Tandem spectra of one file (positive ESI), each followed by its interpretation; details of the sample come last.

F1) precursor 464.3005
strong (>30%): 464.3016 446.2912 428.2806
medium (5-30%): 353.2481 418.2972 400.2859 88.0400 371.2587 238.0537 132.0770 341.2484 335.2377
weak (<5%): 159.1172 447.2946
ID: Likely formula C26H41NO6 ([M+H]+, ion C26H42NO6+). Class: Steroids and steroid derivatives. Estimated probability 0.91. RT 11.2 min.
Peaks:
  464.3016 precursor
  446.2912 C26H40NO5+
  428.2806 C26H38NO4+
  418.2972 C25H40NO4+
  400.2859 C25H38NO3+
  371.2587 C24H35O3+
  353.2481 C24H33O2+
  341.2484 C23H33O2+
  335.2377 C24H31O+
  159.1172 C12H15+
  88.0400 C3H6NO2+

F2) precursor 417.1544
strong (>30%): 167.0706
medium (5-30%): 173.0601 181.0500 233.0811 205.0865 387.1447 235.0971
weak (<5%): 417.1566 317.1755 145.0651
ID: The ion is C22H25O8+. Class: Furanoid lignans. Estimated probability 0.99. RT 11.2 min.
Peaks:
  417.1566 precursor
  387.1447 C21H23O7+
  235.0971 C13H15O4+
  233.0811 C13H13O4+
  205.0865 C12H13O3+
  181.0500 C9H9O4+
  173.0601 C11H9O2+
  167.0706 C9H11O3+
Structure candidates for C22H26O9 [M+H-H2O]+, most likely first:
  Ciwujiatone, COc1cc(C(=O)C2COC(c3cc(OC)c(O)c(OC)c3)C2CO)cc(OC)c1O, p=34%
  none of these, p=66%

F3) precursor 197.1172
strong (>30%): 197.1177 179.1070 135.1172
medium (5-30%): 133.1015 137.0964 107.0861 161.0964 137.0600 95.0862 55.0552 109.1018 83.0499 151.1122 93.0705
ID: Tentative: Loliolide (C11H16O3, [M+H]+), CC1(C)CC(O)CC2(C)OC(=O)C=C12, or a close isomer. Compound class: Organoheterocyclic compounds > Benzofurans. RT 11.2 min.
Peaks:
  197.1177 precursor
  179.1070 C11H15O2+
  161.0964 C11H13O+
  151.1122 C10H15O+
  137.0964 C9H13O+
  137.0600 C8H9O2+
  135.1172 C10H15+
  133.1015 C10H13+
  109.1018 C8H13+
  107.0861 C8H11+
  95.0862 C7H11+
  93.0705 C7H9+
  83.0499 C5H7O+

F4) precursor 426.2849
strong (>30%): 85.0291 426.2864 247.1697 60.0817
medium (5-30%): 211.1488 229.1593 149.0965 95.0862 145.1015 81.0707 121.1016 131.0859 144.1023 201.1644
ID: Level 3: CAR 16:3;O2 | C23H39NO6 | [M+H]+. RT 11.2 min.
Peaks:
  426.2864 precursor
  247.1697 C16H23O2+
  229.1593 C16H21O+
  211.1488 C16H19+
  201.1644 C15H21+
  149.0965 C10H13O+
  145.1015 C11H13+
  144.1023 C7H14NO2+
  131.0859 C10H11+
  121.1016 C9H13+
  95.0862 C7H11+
  85.0291 C4H5O2+
  81.0707 C6H9+
  60.0817 C3H10N+

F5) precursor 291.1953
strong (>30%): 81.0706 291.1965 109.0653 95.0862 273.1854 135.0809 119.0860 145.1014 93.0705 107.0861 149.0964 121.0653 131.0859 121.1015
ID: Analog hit: FA 18:3;O2 | [M+H-H2O]+ | delta -2.0157 | -H2. That gives C18H27O3+. Treat the relationship as a lead only. RT 11.2 min.
Peaks:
  291.1965 precursor
  273.1854 C18H25O2+
  149.0964 C10H13O+
  145.1014 C11H13+
  135.0809 C9H11O+
  131.0859 C10H11+
  121.1015 C9H13+
  121.0653 C8H9O+
  119.0860 C9H11+
  109.0653 C7H9O+
  107.0861 C8H11+
  95.0862 C7H11+
  93.0705 C7H9+
  81.0706 C6H9+

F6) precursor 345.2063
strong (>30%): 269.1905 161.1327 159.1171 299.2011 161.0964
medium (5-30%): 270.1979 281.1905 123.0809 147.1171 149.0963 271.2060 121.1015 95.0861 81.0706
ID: The ion is C21H29O4+. Class: Steroids and steroid derivatives. Estimated probability 0.99. RT 11.2 min.
Peaks:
  299.2011 C20H27O2+
  281.1905 C20H25O+
  271.2060 C19H27O+
  270.1979 C19H26O+•
  269.1905 C19H25O+
  161.1327 C12H17+
  161.0964 C11H13O+
  159.1171 C12H15+
  149.0963 C10H13O+
  147.1171 C11H15+
  123.0809 C8H11O+
  121.1015 C9H13+
  95.0861 C7H11+
  81.0706 C6H9+

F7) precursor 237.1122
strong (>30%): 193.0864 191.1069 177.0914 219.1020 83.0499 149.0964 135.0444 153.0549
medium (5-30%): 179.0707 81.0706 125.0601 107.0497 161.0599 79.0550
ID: The ion is C13H17O4+. Estimated probability 1.00. RT 11.2 min.
Peaks:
  219.1020 C13H15O3+
  193.0864 C11H13O3+
  191.1069 C12H15O2+
  179.0707 C10H11O3+
  177.0914 C11H13O2+
  161.0599 C10H9O2+
  153.0549 C8H9O3+
  149.0964 C10H13O+
  135.0444 C8H7O2+
  125.0601 C7H9O2+
  107.0497 C7H7O+
  83.0499 C5H7O+
  81.0706 C6H9+
  79.0550 C6H7+

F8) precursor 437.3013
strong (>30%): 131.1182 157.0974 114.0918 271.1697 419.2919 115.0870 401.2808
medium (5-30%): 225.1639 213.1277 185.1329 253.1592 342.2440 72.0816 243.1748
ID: Likely formula C24H40N2O5 ([M+H]+, ion C24H41N2O5+). Estimated probability 0.82. RT 11.2 min.
Peaks:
  419.2919 C24H39N2O4+
  401.2808 C24H37N2O3+
  342.2440 C22H32NO2+
  243.1748 C17H23O+
  225.1639 C17H21+
  213.1277 C15H17O+
  185.1329 C14H17+
  157.0974 C7H13N2O2+
  131.1182 C6H15N2O+
  115.0870 C5H11N2O+
  114.0918 C6H12NO+
  72.0816 C4H10N+

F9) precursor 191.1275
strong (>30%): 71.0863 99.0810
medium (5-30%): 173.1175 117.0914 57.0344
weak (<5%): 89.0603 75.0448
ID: Likely formula C9H18O4 ([M+H]+, ion C9H19O4+). Estimated probability 0.99. RT 11.3 min.
Peaks:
  173.1175 C9H17O3+
  117.0914 C6H13O2+
  99.0810 C6H11O+
  71.0863 C5H11+
  57.0344 C3H5O+
Structure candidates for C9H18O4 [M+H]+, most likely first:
  [(2R)-2,3-dihydroxypropyl] hexanoate, CCCCCC(=O)OCC(O)CO, p=49%
  none of these, p=51%

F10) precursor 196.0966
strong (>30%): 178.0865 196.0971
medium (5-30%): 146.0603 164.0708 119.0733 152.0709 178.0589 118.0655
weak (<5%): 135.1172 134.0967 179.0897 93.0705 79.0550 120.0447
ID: Likely formula C10H13NO3 ([M+H]+, ion C10H14NO3+). Estimated probability 0.94. RT 11.3 min.
Peaks:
  196.0971 precursor
  178.0865 C10H12NO2+
  164.0708 C9H10NO2+
  152.0709 C8H10NO2+
  146.0603 C9H8NO+
  119.0733 C8H9N+•
  118.0655 C8H8N+
Structure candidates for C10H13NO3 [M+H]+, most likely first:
  methyl 4-(2-hydroxyethylamino)benzoate, COC(=O)c1ccc(NCCO)cc1, p=15%
  none of these, p=85%

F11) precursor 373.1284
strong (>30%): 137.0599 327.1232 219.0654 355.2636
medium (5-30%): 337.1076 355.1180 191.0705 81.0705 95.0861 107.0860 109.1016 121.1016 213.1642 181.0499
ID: The ion is C20H21O7+. Estimated probability 0.99. RT 11.3 min.
Peaks:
  355.1180 C20H19O6+
  337.1076 C20H17O5+
  327.1232 C19H19O5+
  219.0654 C12H11O4+
  191.0705 C11H11O3+
  181.0499 C9H9O4+
  137.0599 C8H9O2+
  121.1016 C9H13+
  109.1016 C8H13+
  107.0860 C8H11+
  95.0861 C7H11+
  81.0705 C6H9+

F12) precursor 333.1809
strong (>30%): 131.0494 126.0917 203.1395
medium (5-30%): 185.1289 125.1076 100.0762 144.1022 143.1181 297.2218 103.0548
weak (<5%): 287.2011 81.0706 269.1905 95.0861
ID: Likely formula C18H24N2O4 ([M+H]+, ion C18H25N2O4+). Class: Cinnamic acids and derivatives. Estimated probability 0.92. RT 11.3 min.
Peaks:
  203.1395 C9H19N2O3+
  185.1289 C9H17N2O2+
  144.1022 C7H14NO2+
  143.1181 C7H15N2O+
  131.0494 C9H7O+
  126.0917 C7H12NO+
  125.1076 C7H13N2+
  103.0548 C8H7+
  100.0762 C5H10NO+
  81.0706 C6H9+

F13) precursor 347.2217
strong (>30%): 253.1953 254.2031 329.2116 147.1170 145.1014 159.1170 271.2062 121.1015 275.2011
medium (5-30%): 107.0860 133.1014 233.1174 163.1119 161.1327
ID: The ion is C21H31O4+. Estimated probability 0.99. RT 11.3 min.
Peaks:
  329.2116 C21H29O3+
  275.2011 C18H27O2+
  271.2062 C19H27O+
  254.2031 C19H26+•
  253.1953 C19H25+
  233.1174 C14H17O3+
  163.1119 C11H15O+
  161.1327 C12H17+
  159.1170 C12H15+
  147.1170 C11H15+
  145.1014 C11H13+
  133.1014 C10H13+
  121.1015 C9H13+
  107.0860 C8H11+

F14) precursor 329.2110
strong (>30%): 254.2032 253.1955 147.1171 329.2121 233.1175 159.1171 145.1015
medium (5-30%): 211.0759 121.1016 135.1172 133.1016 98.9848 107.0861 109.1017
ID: The ion is C21H29O3+. Estimated probability 0.99. RT 11.3 min.
Peaks:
  329.2121 precursor
  254.2032 C19H26+•
  253.1955 C19H25+
  233.1175 C14H17O3+
  159.1171 C12H15+
  147.1171 C11H15+
  145.1015 C11H13+
  135.1172 C10H15+
  133.1016 C10H13+
  121.1016 C9H13+
  109.1017 C8H13+
  107.0861 C8H11+

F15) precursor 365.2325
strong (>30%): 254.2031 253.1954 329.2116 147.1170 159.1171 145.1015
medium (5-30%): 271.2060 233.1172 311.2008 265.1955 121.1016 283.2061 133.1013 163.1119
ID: Likely formula C21H32O5 ([M+H]+, ion C21H33O5+). Class: Steroids and steroid derivatives. Estimated probability 0.91. RT 11.3 min.
Peaks:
  329.2116 C21H29O3+
  311.2008 C21H27O2+
  283.2061 C20H27O+
  271.2060 C19H27O+
  265.1955 C20H25+
  254.2031 C19H26+•
  253.1954 C19H25+
  233.1172 C14H17O3+
  163.1119 C11H15O+
  159.1171 C12H15+
  147.1170 C11H15+
  145.1015 C11H13+
  133.1013 C10H13+
  121.1016 C9H13+

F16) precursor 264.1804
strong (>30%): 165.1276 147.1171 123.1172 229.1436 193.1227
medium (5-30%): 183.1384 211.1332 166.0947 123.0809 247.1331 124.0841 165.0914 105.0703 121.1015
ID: Likely formula C12H22O5 ([M+NH4]+, ion C12H26NO5+). Estimated probability 0.98. RT 11.3 min.
Peaks:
  229.1436 C12H21O4+
  211.1332 C12H19O3+
  193.1227 C12H17O2+
  183.1384 C11H19O2+
  165.1276 C11H17O+
  165.0914 C10H13O2+
  147.1171 C11H15+
  123.1172 C9H15+
  123.0809 C8H11O+
  121.1015 C9H13+
  105.0703 C8H9+

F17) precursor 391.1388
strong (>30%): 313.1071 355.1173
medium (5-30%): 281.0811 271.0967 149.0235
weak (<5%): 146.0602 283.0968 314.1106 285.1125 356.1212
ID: Likely formula C20H22O8 ([M+H]+, ion C20H23O8+). Estimated probability 0.95. RT 11.3 min.
Peaks:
  355.1173 C20H19O6+
  313.1071 C18H17O5+
  281.0811 C17H13O4+
  271.0967 C16H15O4+
  149.0235 C8H5O3+

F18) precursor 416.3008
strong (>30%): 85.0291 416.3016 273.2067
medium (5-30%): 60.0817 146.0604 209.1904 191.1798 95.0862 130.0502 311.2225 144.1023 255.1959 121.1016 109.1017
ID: [M+H]+ of CAR 15:1;O2, C22H41NO6 (rule-based lipid annotation). RT 11.3 min.
Peaks:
  416.3016 precursor
  311.2225 C18H31O4+
  273.2067 C15H29O4+
  255.1959 C15H27O3+
  209.1904 C14H25O+
  191.1798 C14H23+
  146.0604 C9H8NO+
  144.1023 C7H14NO2+
  130.0502 C5H8NO3+
  121.1016 C9H13+
  109.1017 C8H13+
  95.0862 C7H11+
  85.0291 C4H5O2+
  60.0817 C3H10N+

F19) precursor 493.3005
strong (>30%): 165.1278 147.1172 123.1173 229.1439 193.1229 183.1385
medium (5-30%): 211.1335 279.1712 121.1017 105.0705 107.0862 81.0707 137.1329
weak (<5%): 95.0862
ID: The ion is C24H45O10+. Estimated probability 0.96. RT 11.4 min.
Peaks:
  229.1439 C12H21O4+
  211.1335 C12H19O3+
  193.1229 C12H17O2+
  183.1385 C11H19O2+
  165.1278 C11H17O+
  147.1172 C11H15+
  137.1329 C10H17+
  123.1173 C9H15+
  121.1017 C9H13+
  107.0862 C8H11+
  105.0705 C8H9+
  81.0707 C6H9+

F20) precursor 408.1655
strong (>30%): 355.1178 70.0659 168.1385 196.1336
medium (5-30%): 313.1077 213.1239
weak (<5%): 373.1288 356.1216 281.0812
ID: The ion is C20H26NO8+. Estimated probability 0.94. RT 11.4 min.
Peaks:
  355.1178 C20H19O6+
  313.1077 C18H17O5+
  196.1336 C11H18NO2+
  168.1385 C10H18NO+

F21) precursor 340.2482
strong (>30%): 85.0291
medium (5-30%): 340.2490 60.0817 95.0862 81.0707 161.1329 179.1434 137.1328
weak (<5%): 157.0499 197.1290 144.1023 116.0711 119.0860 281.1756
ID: CAR 12:2, C19H33NO4, [M+H]+; acylcarnitine by its class-specific fragments. RT 11.4 min.
Peaks:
  340.2490 precursor
  179.1434 C12H19O+
  161.1329 C12H17+
  157.0499 C7H9O4+
  137.1328 C10H17+
  95.0862 C7H11+
  85.0291 C4H5O2+
  81.0707 C6H9+
  60.0817 C3H10N+

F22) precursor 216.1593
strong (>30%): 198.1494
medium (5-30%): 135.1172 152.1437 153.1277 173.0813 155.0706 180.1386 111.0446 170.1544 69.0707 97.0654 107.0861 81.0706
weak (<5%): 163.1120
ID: Level 3: related to the [M+H]+ ion of a known compound, CCCC(C)CC(CN)CC(=O)O, with +CO (+27.9949 Da). That gives C11H21NO3 ([M+H]+). The link is tentative. RT 11.4 min.
Peaks:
  198.1494 C11H20NO2+
  180.1386 C11H18NO+
  170.1544 C10H20NO+
  163.1120 C11H15O+
  153.1277 C10H17O+
  152.1437 C10H18N+
  135.1172 C10H15+
  111.0446 C6H7O2+
  107.0861 C8H11+
  97.0654 C6H9O+
  81.0706 C6H9+
  69.0707 C5H9+

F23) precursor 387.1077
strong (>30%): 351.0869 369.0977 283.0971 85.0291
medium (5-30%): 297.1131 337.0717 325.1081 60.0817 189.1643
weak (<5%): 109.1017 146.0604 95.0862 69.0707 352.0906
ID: Likely formula C20H18O8 ([M+H]+, ion C20H19O8+). Estimated probability 0.96. RT 11.4 min.
Peaks:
  369.0977 C20H17O7+
  351.0869 C20H15O6+
  337.0717 C19H13O6+
  325.1081 C19H17O5+
  297.1131 C18H17O4+
  283.0971 C17H15O4+
  109.1017 C8H13+
  95.0862 C7H11+
  85.0291 C4H5O2+
  69.0707 C5H9+

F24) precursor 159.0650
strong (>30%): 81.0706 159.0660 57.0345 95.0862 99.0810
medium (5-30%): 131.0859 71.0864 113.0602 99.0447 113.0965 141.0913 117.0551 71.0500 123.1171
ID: The ion is C7H11O4+. Estimated probability 0.99. RT 11.4 min.
Peaks:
  159.0660 precursor
  117.0551 C5H9O3+
  113.0602 C6H9O2+
  99.0447 C5H7O2+
  81.0706 C6H9+
  71.0864 C5H11+
  71.0500 C4H7O+
  57.0345 C3H5O+

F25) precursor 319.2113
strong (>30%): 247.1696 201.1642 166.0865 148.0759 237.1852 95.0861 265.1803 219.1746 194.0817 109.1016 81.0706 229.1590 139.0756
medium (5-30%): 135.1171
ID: Likely formula C16H30O6 ([M+H]+, ion C16H31O6+). Estimated probability 0.93. RT 11.4 min.
Peaks:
  265.1803 C16H25O3+
  247.1696 C16H23O2+
  237.1852 C15H25O2+
  229.1590 C16H21O+
  219.1746 C15H23O+
  201.1642 C15H21+
  139.0756 C8H11O2+
  135.1171 C10H15+
  109.1016 C8H13+
  95.0861 C7H11+
  81.0706 C6H9+
Structure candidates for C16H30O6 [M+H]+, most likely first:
  7,8-dihydroxyhexadecanedioic acid, O=C(O)CCCCCCCC(O)C(O)CCCCCC(=O)O, p=28%
  none of these, p=72%

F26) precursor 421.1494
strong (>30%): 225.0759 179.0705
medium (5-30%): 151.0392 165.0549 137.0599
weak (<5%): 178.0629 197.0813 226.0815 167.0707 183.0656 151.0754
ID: The ion is C21H25O9+. Estimated probability 0.99. RT 11.4 min.
Peaks:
  225.0759 C11H13O5+
  197.0813 C10H13O4+
  179.0705 C10H11O3+
  165.0549 C9H9O3+
  151.0392 C8H7O3+
  137.0599 C8H9O2+

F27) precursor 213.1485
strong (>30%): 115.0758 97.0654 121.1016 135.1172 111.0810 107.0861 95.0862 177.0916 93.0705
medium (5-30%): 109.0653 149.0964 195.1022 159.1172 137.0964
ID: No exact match. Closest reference: 5-Dodecanolide, CCCCCCCC1CCCC(=O)O1 ([M+H]+ 199.1693), shifted by +13.9793 (+O -H2). Formula C12H20O3, [M+H]+. Treat the relationship as a lead only. RT 11.4 min.
Peaks:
  149.0964 C10H13O+
  137.0964 C9H13O+
  135.1172 C10H15+
  121.1016 C9H13+
  115.0758 C6H11O2+
  111.0810 C7H11O+
  109.0653 C7H9O+
  107.0861 C8H11+
  97.0654 C6H9O+
  95.0862 C7H11+
  93.0705 C7H9+

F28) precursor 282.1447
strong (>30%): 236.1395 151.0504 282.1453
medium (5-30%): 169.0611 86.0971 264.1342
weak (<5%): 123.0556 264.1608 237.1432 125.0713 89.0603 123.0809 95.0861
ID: Likely formula C13H19N3O4 ([M+H]+, ion C13H20N3O4+). Class: Carboxylic acids and derivatives. Estimated probability 0.97. RT 11.4 min.
Peaks:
  282.1453 precursor
  264.1342 C13H18N3O3+
  236.1395 C12H18N3O2+
  169.0611 C7H9N2O3+
  151.0504 C7H7N2O2+
  123.0556 C6H7N2O+
  86.0971 C5H12N+
Structure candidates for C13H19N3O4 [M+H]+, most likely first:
  CCC(C)C(NC(=O)c1cc(N)cc(N)c1O)C(=O)O (in silico), p=12%
  none of these, p=88%

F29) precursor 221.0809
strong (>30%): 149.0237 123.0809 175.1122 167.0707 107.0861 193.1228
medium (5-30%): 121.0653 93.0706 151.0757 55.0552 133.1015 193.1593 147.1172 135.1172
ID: The ion is C12H13O4+. Estimated probability 0.98. RT 11.4 min.
Peaks:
  167.0707 C9H11O3+
  151.0757 C9H11O2+
  149.0237 C8H5O3+
  133.1015 C10H13+
  123.0809 C8H11O+
  121.0653 C8H9O+
  107.0861 C8H11+
  93.0706 C7H9+
  55.0552 C4H7+

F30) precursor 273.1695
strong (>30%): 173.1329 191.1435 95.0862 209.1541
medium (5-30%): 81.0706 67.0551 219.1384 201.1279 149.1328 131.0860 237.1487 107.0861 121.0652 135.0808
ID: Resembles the [M+H]+ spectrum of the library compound (O=C(O)CCCCCCCCCCC(=O)CCCCC(=O)O, m/z 315.2166); the precursor differs by -C3H6. Formula C14H24O5, [M+H]+. The formula is firmer than the structure. RT 11.4 min.
Peaks:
  237.1487 C14H21O3+
  219.1384 C14H19O2+
  209.1541 C13H21O2+
  201.1279 C14H17O+
  191.1435 C13H19O+
  173.1329 C13H17+
  149.1328 C11H17+
  135.0808 C9H11O+
  131.0860 C10H11+
  121.0652 C8H9O+
  107.0861 C8H11+
  95.0862 C7H11+
  81.0706 C6H9+
  67.0551 C5H7+

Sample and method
Organism: Mus musculus
MS platform: Q-Exactive
Study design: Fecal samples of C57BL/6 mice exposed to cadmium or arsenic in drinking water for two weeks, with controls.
This injection: medium: drinking water; time: 2 weeks exposure; material: feces; method: nanoLC Q-Exactive positive DDA; strain: C57BL/6
Project: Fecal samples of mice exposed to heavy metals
